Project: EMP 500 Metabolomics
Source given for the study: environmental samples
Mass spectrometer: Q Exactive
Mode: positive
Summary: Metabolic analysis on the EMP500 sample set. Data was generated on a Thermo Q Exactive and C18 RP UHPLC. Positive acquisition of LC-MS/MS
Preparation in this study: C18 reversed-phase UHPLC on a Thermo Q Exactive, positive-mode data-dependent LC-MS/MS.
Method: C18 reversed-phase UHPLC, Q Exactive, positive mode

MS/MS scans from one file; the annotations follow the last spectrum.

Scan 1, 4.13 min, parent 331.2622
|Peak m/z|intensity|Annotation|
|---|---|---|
|331.263|100|precursor|
|303.267|62|C21H35O+ loss of CO|
|119.085|15|C9H11+|
|95.085|14|C7H11+|
|107.085|12|C8H11+|
|133.101|12|C10H13+ loss of C12H22O2|
|161.132|12|C12H17+ loss of C10H18O2|
|81.070|11|C6H9+|
|191.143|10|C13H19O+ loss of C9H16O|
|121.101|9|C9H13+|
|135.117|8|C10H15+ loss of C12H20O2|
|147.117|8|C11H15+ loss of C11H20O2|
|175.148|8|C13H19+ loss of C9H16O2|
|93.070|7|C7H9+|
|135.080|7|C9H11O+ loss of C13H24O|
|163.148|7|C12H19+ loss of C10H16O2|
|69.070|7|C5H9+|
|304.271|6||
|165.127|6|C11H17O+ loss of C11H18O|
|105.070|6|C8H9+|
|149.096|5|C10H13O+ loss of C12H22O|
|109.101|5|C8H13+|
|123.080|5|C8H11O+|
|145.101|5|C11H13+ loss of C11H22O2|
|179.143|5|C12H19O+ loss of C10H16O|
|67.054|5|C5H7+|
|159.117|4|C12H15+ loss of C10H20O2|
|137.132|4|C10H17+ loss of C12H18O2|
|173.132|4|C13H17+ loss of C9H18O2|
|313.251|4|C22H33O+ loss of H2O|
|83.086|4|C6H11+|
|177.127|4|C12H17O+ loss of C10H18O|
|131.085|4|C10H11+|
|55.055|4|C4H7+|
|285.257|4|C21H33+ loss of CH2O2|
|149.133|3|C11H17+ loss of C11H18O2|
Scan 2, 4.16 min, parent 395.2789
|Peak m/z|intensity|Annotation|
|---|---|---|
|395.279|100|precursor|
|303.231|75|C20H31O2+ loss of C3H8O3|
|275.237|43|C19H31O+ loss of C4H8O4|
|151.112|26|C10H15O+|
|149.096|24|C10H13O+|
|95.085|13|C7H11+|
|81.070|12|C6H9+|
|85.028|12|C4H5O2+|
|107.086|11|C8H11+|
|109.101|10|C8H13+|
|119.086|9|C9H11+|
|93.070|9|C7H9+|
|69.070|9|C5H9+|
|67.054|9|C5H7+|
|105.070|8|C8H9+|
|123.080|8|C8H11O+|
|304.235|8||
|121.101|7|C9H13+|
|109.065|7|C7H9O+|
|147.117|7|C11H15+|
|91.054|7|C7H7+|
|133.101|7|C10H13+|
|131.086|6|C10H11+|
|83.086|6|C6H11+|
|79.054|6|C6H7+|
|337.237|5|C20H33O4+ loss of C3H6O|
|145.101|5|C11H13+|
|135.117|4|C10H15+|
|159.117|4|C12H15+|
|276.240|4||
|55.055|4|C4H7+|
|97.065|4|C6H9O+|
|135.080|4|C9H11O+|
|137.096|4|C9H13O+|
|309.205|4|C18H29O4+ loss of C5H10O|
|321.242|4|C20H33O3+ loss of C3H6O2|
Scan 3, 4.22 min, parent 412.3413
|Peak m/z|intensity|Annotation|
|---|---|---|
|331.263|100|C22H35O2+ loss of C2H11NO2|
|303.267|17|C21H35O+ loss of C3H11NO3|
|84.081|15||
|349.274|12|C22H37O3+ loss of C2H9NO|
|332.266|11||
|129.102|10||
|130.086|7||
|189.164|6|C14H21+|
|133.101|5|C10H13+|
|147.113|4||
|191.143|4||
|69.070|3||
|81.070|3||
|119.086|3||
Scan 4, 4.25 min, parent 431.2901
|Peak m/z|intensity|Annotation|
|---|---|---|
|130.050|100|C5H8NO3+|
|147.076|52|C5H11N2O3+|
|414.298|52||
|129.066|41|C5H9N2O2+|
|84.044|36|C4H6NO+|
|140.037|15||
|131.085|15|C10H11+|
|83.060|14|C4H7N2+|
|101.071|13|C4H9N2O+|
|93.070|12|C7H9+|
|91.054|11|C7H7+|
|81.070|11|C6H9+|
|145.101|10|C11H13+|
|95.085|10|C7H11+|
|119.085|10|C9H11+|
|67.055|10|C5H7+|
|105.070|10|C8H9+|
|201.164|10|C15H21+|
|79.054|10|C6H7+|
|431.285|9||
|117.070|9|C9H9+|
|159.117|8|C12H15+|
|133.101|8|C10H13+|
|107.085|7|C8H11+|
|121.101|7|C9H13+|
|89.060|5||
|187.148|5|C14H19+|
|173.133|5|C13H17+|
|135.117|5|C10H15+|
|109.101|4|C8H13+|
|133.065|4||
|185.133|4||
|285.220|4||
|102.055|4||
|143.085|4||
|267.211|4||
Scan 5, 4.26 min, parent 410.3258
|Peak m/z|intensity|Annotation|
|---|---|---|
|85.028|100|C4H5O2+|
|410.327|88|precursor|
|95.085|53|C7H11+|
|351.253|52|C21H35O4+ loss of C3H9N|
|207.211|32|C15H27+|
|109.101|31|C8H13+|
|81.070|22|C6H9+|
|60.081|14|C3H10N+|
|69.070|13|C5H9+|
|83.086|10|C6H11+|
|123.117|10|C9H15+|
|249.221|9|C17H29O+ loss of C7H15NO3|
|107.085|9|C8H11+|
|67.054|9|C5H7+|
|109.065|8|C7H9O+|
|93.070|8|C7H9+|
|57.070|7|C4H9+|
|119.085|7|C9H11+|
|221.226|7|C16H29+ loss of C8H15NO4|
|97.101|7|C7H13+|
|105.070|7|C8H9+|
|79.054|6|C6H7+|
|352.256|6||
|71.086|6|C5H11+|
|144.102|6|C7H14NO2+|
|131.085|5|C10H11+|
|91.054|5|C7H7+|
|135.117|5|C10H15+|
|55.055|5|C4H7+|
|117.070|5|C9H9+|
|133.101|5|C10H13+|
|123.080|5|C8H11O+|
|121.101|4|C9H13+|
|137.133|4|C10H17+|
|315.232|4|C21H31O2+ loss of C3H13NO2|
|126.022|4||
Scan 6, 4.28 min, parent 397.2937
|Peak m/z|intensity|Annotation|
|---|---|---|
|101.096|100|C6H13O+|
|69.070|93|C5H9+|
|85.028|26|C4H5O2+|
|347.258|12|C22H35O3+ loss of CH6O2|
|81.070|6|C6H9+|
|379.283|5|C23H39O4+ loss of H2O|
|95.085|5|C7H11+|
|147.117|4|C11H15+|
|183.138|4||
|67.055|4||
|60.081|4||
|319.262|4||
|137.060|3||
Scan 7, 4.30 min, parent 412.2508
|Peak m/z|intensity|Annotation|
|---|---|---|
|126.022|100|C2H8NO3S+|
|287.236|36|C20H31O+ loss of C2H7NO3S|
|412.255|34|precursor|
|121.101|15|C9H13+|
|95.085|13|C7H11+|
|81.070|13|C6H9+|
|135.117|11|C10H15+|
|163.148|11|C12H19+|
|88.112|11||
|133.101|10|C10H13+|
|93.070|10|C7H9+|
|161.132|9|C12H17+|
|149.132|9|C11H17+|
|175.148|8|C13H19+|
|107.085|8|C8H11+|
|119.085|8|C9H11+|
|105.070|8|C8H9+|
|147.117|8|C11H15+|
|109.101|8|C8H13+|
|85.028|7|C4H5O2+|
|325.177|7||
|67.054|7|C5H7+|
|269.226|6|C20H29+ loss of C2H9NO4S|
|79.054|6|C6H7+|
|84.081|6||
|131.085|6|C10H11+|
|91.054|5|C7H7+|
|173.133|5||
|189.164|5|C14H21+|
|177.163|5|C13H21+|
|145.101|4|C11H13+|
|69.070|4|C5H9+|
|159.117|4||
|123.117|3|C9H15+|
|143.085|3||
|108.011|3|C2H6NO2S+|
Scan 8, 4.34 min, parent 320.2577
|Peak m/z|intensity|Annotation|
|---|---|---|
|62.060|100|C2H8NO+|
|151.112|96|C10H15O+ loss of C10H19NO|
|93.070|27|C7H9+|
|81.070|23|C6H9+|
|67.055|23|C5H7+|
|95.085|22|C7H11+|
|119.085|20|C9H11+|
|121.101|20|C9H13+ loss of C11H21NO2|
|107.085|19|C8H11+|
|133.101|18|C10H13+ loss of C10H21NO2|
|79.054|16|C6H7+|
|177.127|15|C12H17O+ loss of C8H17NO|
|105.070|14|C8H9+|
|147.117|13|C11H15+ loss of C9H19NO2|
|109.101|13|C8H13+|
|91.054|13|C7H7+|
|69.070|12|C5H9+|
|135.117|12|C10H15+ loss of C10H19NO2|
|175.148|12|C13H19+ loss of C7H15NO2|
|320.259|11|precursor|
|149.096|11|C10H13O+ loss of C10H21NO|
|161.132|11|C12H17+ loss of C8H17NO2|
|131.085|10|C10H11+ loss of C10H23NO2|
|145.101|10|C11H13+ loss of C9H21NO2|
|117.070|9|C9H9+|
|303.230|9|C20H31O2+ loss of NH3|
|159.117|8|C12H15+ loss of C8H19NO2|
|97.101|8|C7H13+|
|149.132|8|C11H17+ loss of C9H17NO2|
|83.086|8|C6H11+|
|125.096|8|C8H13O+ loss of C12H21NO|
|135.080|7|C9H11O+ loss of C11H23NO|
|55.055|7|C4H7+|
|171.117|7|C13H15+ loss of C7H19NO2|
|289.179|7||
|157.101|6|C12H13+ loss of C8H21NO2|
Scan 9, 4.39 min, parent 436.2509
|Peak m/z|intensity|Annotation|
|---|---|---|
|126.022|100|C2H8NO3S+|
|311.236|30|C22H31O+ loss of C2H7NO3S|
|436.252|23|precursor|
|131.085|16|C10H11+|
|293.225|15|C22H29+ loss of C2H9NO4S|
|145.101|14|C11H13+|
|148.004|14||
|133.101|12|C10H13+|
|93.070|12|C7H9+|
|119.086|12|C9H11+|
|159.117|12|C12H15+|
|95.085|11|C7H11+|
|81.070|11||
|121.101|10|C9H13+|
|175.148|10|C13H19+|
|173.132|9|C13H17+|
|107.085|9|C8H11+|
|147.117|9|C11H15+|
|117.070|9|C9H9+|
|105.070|9|C8H9+|
|269.226|9|C20H29+ loss of C4H9NO4S|
|67.054|9||
|161.132|9|C12H17+|
|171.117|8|C13H15+|
|91.054|8|C7H7+|
|185.132|7|C14H17+|
|187.148|7|C14H19+|
|213.163|7|C16H21+|
|201.164|7|C15H21+|
|79.054|7|C6H7+|
|157.101|7|C12H13+|
|227.179|7|C17H23+|
|135.080|6|C9H11O+|
|215.179|6|C16H23+|
|135.117|6|C10H15+|
|199.148|6|C15H19+|
Scan 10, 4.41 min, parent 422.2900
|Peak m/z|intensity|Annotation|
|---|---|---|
|93.070|100|C7H9+|
|79.054|98|C6H7+|
|91.054|93|C7H7+|
|81.070|92|C6H9+|
|69.070|84|C5H9+|
|119.085|83|C9H11+|
|117.070|81|C9H9+|
|131.086|80|C10H11+|
|97.065|80|C6H9O+|
|105.070|78|C8H9+|
|67.055|72|C5H7+|
|129.070|69|C10H9+|
|143.086|58|C11H11+|
|107.085|53|C8H11+|
|109.065|50|C7H9O+|
|115.075|48|C6H11O2+|
|135.080|48|C9H11O+|
|147.080|47|C10H11O+|
|71.049|42|C4H7O+|
|133.101|41|C10H13+|
|157.101|40|C12H13+|
|169.101|40|C13H13+|
|181.101|39|C14H13+|
|145.101|39|C11H13+|
|171.117|38|C13H15+|
|95.085|38|C7H11+|
|155.086|38|C12H11+|
|183.116|36|C14H15+|
|141.070|33|C11H9+|
|151.112|32|C10H15O+|
|167.086|29|C13H11+|
|121.101|29|C9H13+|
|163.075|27|C10H11O2+|
|81.034|26|C5H5O+|
|107.049|26|C7H7O+|
|209.132|25|C16H17+|
Scan 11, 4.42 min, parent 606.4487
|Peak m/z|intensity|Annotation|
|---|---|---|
|184.073|100|C5H15NO4P+|
|104.107|80|C5H14NO+|
|86.096|19|C5H12N+|
|606.451|12|precursor|
|125.000|7|C2H6O4P+|
|60.081|5|C3H10N+|
|588.437|4|C32H63NO6P+ loss of H2O|
|81.070|4||
Scan 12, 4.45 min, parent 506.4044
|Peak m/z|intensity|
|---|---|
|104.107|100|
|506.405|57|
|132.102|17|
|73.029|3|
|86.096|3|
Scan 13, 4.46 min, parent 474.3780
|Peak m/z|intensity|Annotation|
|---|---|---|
|104.107|100|C5H14NO+|
|474.379|59|precursor|
|132.102|17|C6H14NO2+|
|120.081|4||
|60.081|4||
|86.096|3||
Scan 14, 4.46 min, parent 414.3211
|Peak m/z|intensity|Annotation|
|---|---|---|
|347.258|100|C22H35O3+ loss of CH9NO2|
|59.061|30||
|365.269|28|C22H37O4+ loss of CH7NO|
|135.117|26|C10H15+|
|379.284|26|C23H39O4+ loss of H2O + NH3|
|69.070|19|C5H9+|
|153.127|16|C10H17O+|
|165.127|15|C11H17O+|
|217.143|14|C11H21O4+ loss of C12H23NO|
|348.262|11||
|107.086|11|C8H11+|
|81.070|10|C6H9+|
|177.127|10|C12H17O+|
|95.085|9|C7H11+|
|93.070|9|C7H9+|
|97.065|8|C6H9O+|
|57.070|8|C4H9+|
|85.065|8|C5H9O+|
|89.060|7||
|209.153|7|C13H21O2+|
|263.200|7||
|121.101|6|C9H13+|
|83.086|6|C6H11+|
|109.101|6|C8H13+|
|101.096|5|C6H13O+|
|85.029|5|C4H5O2+|
|135.080|5|C9H11O+|
|67.054|5|C5H7+|
|149.133|5|C11H17+|
|109.065|4|C7H9O+|
|111.080|4||
|145.101|4||
|79.054|4||
|119.086|4||
|163.112|3||
|147.117|3||
Scan 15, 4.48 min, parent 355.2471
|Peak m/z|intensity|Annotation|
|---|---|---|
|137.060|100|C8H9O2+|
|305.211|82|C19H29O3+ loss of CH6O2|
|81.070|25|C6H9+|
|89.060|22||
|323.223|21|C19H31O4+ loss of CH4O|
|73.029|20|C3H5O2+|
|95.085|18|C7H11+|
|111.044|15|C6H7O2+|
|93.070|13|C7H9+|
|119.085|12|C9H11+|
|69.070|12|C5H9+|
|277.216|12|C18H29O2+ loss of C2H6O3|
|133.086|12||
|259.205|12|C18H27O+ loss of C2H8O4|
|121.101|11|C9H13+|
|109.101|11|C8H13+|
|67.055|11|C5H7+|
|147.117|11|C11H15+|
|109.065|10|C7H9O+|
|161.132|10|C12H17+ loss of C8H18O5|
|97.101|10|C7H13+|
|133.101|10|C10H13+|
|107.085|10|C8H11+|
|306.213|10||
|149.133|9|C11H17+|
|83.086|8|C6H11+|
|105.070|8|C8H9+|
|181.159|8|C12H21O+ loss of C8H14O4|
|161.096|8|C11H13O+ loss of C9H22O4|
|123.080|7|C8H11O+|
|135.117|7|C10H15+|
|145.101|7|C11H13+|
|355.247|7|precursor|
|79.054|7|C6H7+|
|55.055|7|C4H7+|
|91.054|7|C7H7+|
Scan 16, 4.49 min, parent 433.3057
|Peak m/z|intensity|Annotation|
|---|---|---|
|130.050|100|C5H8NO3+|
|147.076|57|C5H11N2O3+|
|129.066|48|C5H9N2O2+|
|84.044|37|C4H6NO+|
|89.060|24||
|433.305|22|precursor|
|133.101|15|C10H13+|
|119.086|15|C9H11+|
|59.061|15|C2H7N2+|
|91.054|15|C7H7+|
|83.061|14|C4H7N2+|
|81.070|14|C6H9+|
|101.071|14|C4H9N2O+|
|105.070|14|C8H9+|
|203.180|13|C15H23+|
|397.236|13||
|86.097|13|C5H12N+|
|121.101|12|C9H13+|
|67.055|12|C5H7+|
|124.006|12||
|95.085|11|C7H11+|
|133.086|10||
|147.116|10|C11H15+|
|145.101|9|C11H13+|
|131.086|9|C10H11+|
|93.070|9|C7H9+|
|79.054|9|C6H7+|
|69.070|8|C5H9+|
|169.028|8||
|171.117|8|C13H15+|
|269.226|8|C20H29+ loss of C5H12N2O4|
|117.070|8|C9H9+|
|107.086|8|C8H11+|
|140.069|7||
|109.101|7|C8H13+|
|116.071|7|C5H10NO2+|
Scan 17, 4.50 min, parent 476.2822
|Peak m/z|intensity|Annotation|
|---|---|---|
|166.053|100|C5H12NO3S+|
|74.024|83|C2H4NO2+|
|56.050|50|C3H6N+|
|412.284|50|C26H38NO3+ loss of CH4OS|
|75.027|47|C3H7S+|
|149.027|32|C5H9O3S+|
|102.055|14|C4H8NO2+|
|67.055|12|C5H7+|
|81.070|12|C6H9+|
|93.070|12|C7H9+|
|119.085|11|C9H11+|
|91.054|11|C7H7+|
|79.054|11|C6H7+|
|131.085|10|C10H11+|
|156.066|10|C7H10NO3+|
|145.101|10|C11H13+|
|444.272|9||
|95.086|9|C7H11+|
|105.070|8|C8H9+|
|476.285|8|precursor|
|107.085|8|C8H11+|
|411.270|8||
|133.101|7|C10H13+|
|171.117|7|C13H15+|
|157.101|7|C12H13+|
|117.070|7|C9H9+|
|89.060|6||
|121.101|5|C9H13+|
|143.085|5|C11H11+|
|129.070|5|C10H9+|
|159.117|5|C12H15+|
|413.287|5||
|147.117|5|C11H15+|
|104.107|5|C5H14NO+|
|173.132|5|C13H17+|
|185.132|5|C14H17+|
Scan 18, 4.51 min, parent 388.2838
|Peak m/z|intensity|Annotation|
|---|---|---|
|89.060|100||
|131.085|92|C10H11+|
|117.070|86|C9H9+|
|57.034|80|C3H5O+|
|119.085|75|C9H11+|
|91.054|70|C7H7+|
|105.070|67|C8H9+|
|93.070|64|C7H9+|
|143.085|61|C11H11+|
|129.070|60|C10H9+|
|79.054|59|C6H7+|
|81.070|58|C6H9+|
|133.086|58||
|169.101|58|C13H13+|
|62.982|54||
|141.070|50|C11H9+|
|145.101|48|C11H13+|
|67.055|47|C5H7+|
|171.117|47|C13H15+|
|85.065|45|C5H9O+|
|157.101|45|C12H13+|
|107.085|45|C8H11+|
|133.101|43|C10H13+|
|95.085|40|C7H11+|
|155.085|37|C12H11+|
|159.117|35|C12H15+|
|109.065|33|C7H9O+|
|121.101|32|C9H13+|
|181.047|32||
|183.117|31|C14H15+|
|185.132|29|C14H17+|
|197.133|28|C15H17+ loss of C9H21NO3|
|181.101|27|C14H13+|
|147.081|25|C10H11O+|
|149.096|25|C10H13O+|
|211.148|23|C16H19+ loss of C8H19NO3|

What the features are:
1 (331.2622): The ion is C22H35O2+.
2 (395.2789): Likely formula C23H38O5 ([M+H]+, ion C23H39O5+).
3 (412.3413): Likely formula C24H42O4 ([M+NH4]+, ion C24H46NO4+).
4 (431.2901): Likely formula C25H38N2O4 ([M+H]+, ion C25H39N2O4+). Class: Carboxylic acids and derivatives.
5 (410.3258): Level 3: CAR 17:2 | C24H43NO4 | [M+H]+.
6 (397.2937): Likely formula C23H40O5 ([M+H]+, ion C23H41O5+).
7 (412.2508): [M+H]+ of FA 20:4 amide of taurine, C22H37NO4S; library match, given at the level the spectrum supports. (N-acyl amide)
8 (320.2577): [M+H]+ of NAE 18:4, C20H33NO2 (rule-based lipid annotation).
9 (436.2509): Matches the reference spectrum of FA 22:6 amide of taurine: C24H37NO4S, ion [M+H]+. (N-acyl amide)
10 (422.2900): The ion is C24H40NO5+.
11 (606.4487): [M+H]+ of LPC 24:1, C32H64NO7P (rule-based lipid annotation). The chain is known only by its carbons and double bonds.
12 (506.4044): Precursor ion composition C27H56NO7+; no structure assigned.
13 (474.3780): Best ion formula, uncertain: C26H52NO6+.
14 (414.3211): Likely formula C23H40O5 ([M+NH4]+, ion C23H44NO5+).
15 (355.2471): Likely formula C20H34O5 ([M+H]+, ion C20H35O5+).
16 (433.3057): Likely formula C25H40N2O4 ([M+H]+, ion C25H41N2O4+). Class: Carboxylic acids and derivatives.
17 (476.2822): Likely formula C27H41NO4S ([M+H]+, ion C27H42NO4S+). Class: Carboxylic acids and derivatives.
18 (388.2838): The ion is C24H38NO3+.
